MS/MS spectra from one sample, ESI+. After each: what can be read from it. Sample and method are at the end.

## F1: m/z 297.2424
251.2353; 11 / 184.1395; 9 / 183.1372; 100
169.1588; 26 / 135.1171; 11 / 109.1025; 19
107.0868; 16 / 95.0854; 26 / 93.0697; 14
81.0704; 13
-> The ion is C18H33O3+. Observed at 458 s.
Assigned peaks: m/z 251.2353 C17H31O+ (loss of CH2O2) | m/z 183.1372 C11H19O2+ | m/z 169.1588 C11H21O+ | m/z 135.1171 C10H15+ | m/z 95.0854 C7H11+ | m/z 93.0697 C7H9+ | m/z 81.0704 C6H9+

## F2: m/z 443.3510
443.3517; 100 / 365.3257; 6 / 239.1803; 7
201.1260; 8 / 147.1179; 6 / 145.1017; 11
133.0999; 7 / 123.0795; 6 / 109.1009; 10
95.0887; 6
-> The ion is C29H47O3+. Observed at 508 s.
Ranked candidates for C29H46O3 [M+H]+: 13% CC(=O)C1CC(O)CC2=CC(=O)C3C4CCC(C(C)CCCC(C)C)C4(C)CCC3C21C | 5% CC(=O)OC1=CC(O)CC2=CCC3C(CCC4(C)C(C(C)CCCC(C)C)CCC34)C21C | 5% CC(=O)OC1CCCC2=CC=C3C4CCC(C(C)CCCC(C)(C)O)C4(C)CCC3C21C | 77% something else
Assigned peaks: m/z 443.3517 precursor | m/z 239.1803 C18H23+ | m/z 201.1260 C14H17O+ | m/z 147.1179 C11H15+ | m/z 145.1017 C11H13+ | m/z 133.0999 C10H13+ | m/z 123.0795 C8H11O+ | m/z 109.1009 C8H13+

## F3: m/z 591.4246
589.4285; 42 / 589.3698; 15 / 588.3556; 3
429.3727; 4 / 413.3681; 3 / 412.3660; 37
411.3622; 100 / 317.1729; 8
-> Ion C35H59O7+, likely [M+H]+ of C35H58O7; structure open. Observed at 510 s.
Ranked candidates for C35H58O7 [M+H]+: 47% CCC(CCC(C)C1CCC2C3C(=O)C=C4CC(OC5OC(CO)C(O)C(O)C5O)CCC4(C)C3CCC12C)C(C)C | 53% something else
Assigned peaks: m/z 429.3727 C29H49O2+ | m/z 411.3622 C29H47O+ | m/z 317.1729 C19H25O4+

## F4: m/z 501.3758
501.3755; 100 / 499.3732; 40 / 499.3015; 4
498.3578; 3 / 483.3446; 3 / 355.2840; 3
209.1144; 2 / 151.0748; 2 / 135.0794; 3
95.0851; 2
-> Not annotated. Observed at 513 s.

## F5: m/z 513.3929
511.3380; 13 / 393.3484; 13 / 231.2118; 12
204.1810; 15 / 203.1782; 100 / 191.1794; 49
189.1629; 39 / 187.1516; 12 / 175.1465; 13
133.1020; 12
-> The ion is C33H53O4+. Observed at 567 s.
Assigned peaks: m/z 393.3484 C29H45+ | m/z 231.2118 C17H27+ | m/z 203.1782 C15H23+ | m/z 191.1794 C14H23+ | m/z 189.1629 C14H21+ | m/z 133.1020 C10H13+

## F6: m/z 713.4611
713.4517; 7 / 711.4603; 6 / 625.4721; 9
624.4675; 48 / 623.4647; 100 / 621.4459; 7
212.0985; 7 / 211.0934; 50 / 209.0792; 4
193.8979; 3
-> Unknown. Observed at 586 s.

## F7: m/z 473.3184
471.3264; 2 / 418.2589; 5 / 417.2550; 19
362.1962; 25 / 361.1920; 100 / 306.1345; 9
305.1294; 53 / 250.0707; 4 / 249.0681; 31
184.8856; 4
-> Ion C29H46O3P+, likely [M+H]+ of C29H45O3P; structure open. Observed at 590 s.
Ranked candidates for C29H45O3P [M+H]+: 25% CC(C)(C)c1ccc(OP(C)(=O)Oc2ccc(C(C)(C)C)cc2C(C)(C)C)c(C(C)(C)C)c1 | 14% bis(2,4-ditert-butylphenyl) methyl phosphite, COP(Oc1ccc(C(C)(C)C)cc1C(C)(C)C)Oc1ccc(C(C)(C)C)cc1C(C)(C)C | 11% Cc1cc(C(C)(C)C)c(OP(O)Oc2ccc(C(C)(C)C)cc2C(C)(C)C)c(C(C)(C)C)c1 | 50% something else
Assigned peaks: m/z 417.2550 C25H38O3P+ (loss of C4H8) | m/z 361.1920 C21H30O3P+ | m/z 305.1294 C17H22O3P+

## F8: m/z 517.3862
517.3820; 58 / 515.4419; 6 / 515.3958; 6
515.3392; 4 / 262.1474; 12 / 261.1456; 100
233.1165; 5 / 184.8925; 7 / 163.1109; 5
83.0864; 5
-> Ion C30H54NaO5+, likely [M+Na]+ of C30H54O5; structure open. Observed at 593 s.
Assigned peaks: m/z 517.3820 precursor | m/z 261.1456 C14H22NaO3+ | m/z 233.1165 C14H17O3+ | m/z 163.1109 C11H15O+ | m/z 83.0864 C6H11+

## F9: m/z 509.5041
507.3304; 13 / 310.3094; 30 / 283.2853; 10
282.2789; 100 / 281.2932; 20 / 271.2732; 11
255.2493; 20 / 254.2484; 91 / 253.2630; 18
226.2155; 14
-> Ion C32H65N2O2+, likely [M+H]+ of C32H64N2O2; structure open. Class: Fatty Acyls. Observed at 673 s.
Ranked candidates for C32H64N2O2 [M+H]+: 50% N-[2-(tetradecanoylamino)ethyl]hexadecanamide, CCCCCCCCCCCCCCCC(=O)NCCNC(=O)CCCCCCCCCCCCC | 50% something else
Assigned peaks: m/z 310.3094 C20H40NO+ | m/z 282.2789 C18H36NO+ | m/z 281.2932 C18H37N2+ | m/z 271.2732 C16H35N2O+ | m/z 254.2484 C16H32NO+ | m/z 253.2630 C16H33N2+ | m/z 226.2155 C14H28NO+

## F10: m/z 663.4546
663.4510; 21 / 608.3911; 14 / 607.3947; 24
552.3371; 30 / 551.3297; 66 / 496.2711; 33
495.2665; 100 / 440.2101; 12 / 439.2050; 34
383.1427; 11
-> Neutral formula C42H63O4P ([M+H]+); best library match Tris(2,4-di-tert-butylphenyl)phosphate, SMILES CC(C)(C)c1ccc(OP(=O)(Oc2ccc(C(C)(C)C)cc2C(C)(C)C)Oc2ccc(C(C)(C)C)cc2C(C)(C)C)c(C(C)(C)C)c1. Observed at 717 s.
Assigned peaks: m/z 663.4510 precursor | m/z 607.3947 C38H56O4P+ (loss of C4H8) | m/z 552.3371 C34H49O4P+• | m/z 551.3297 C34H48O4P+ | m/z 495.2665 C30H40O4P+ | m/z 439.2050 C26H32O4P+ | m/z 383.1427 C22H24O4P+

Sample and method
Source: Homo sapiens
MS platform: maXis
Preparation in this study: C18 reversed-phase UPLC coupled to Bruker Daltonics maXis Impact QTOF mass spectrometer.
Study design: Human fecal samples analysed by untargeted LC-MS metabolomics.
Material: feces
Method: C18 reversed-phase UPLC, Bruker maXis Impact QTOF
Data set: ONR - Human- QTOF
Accession: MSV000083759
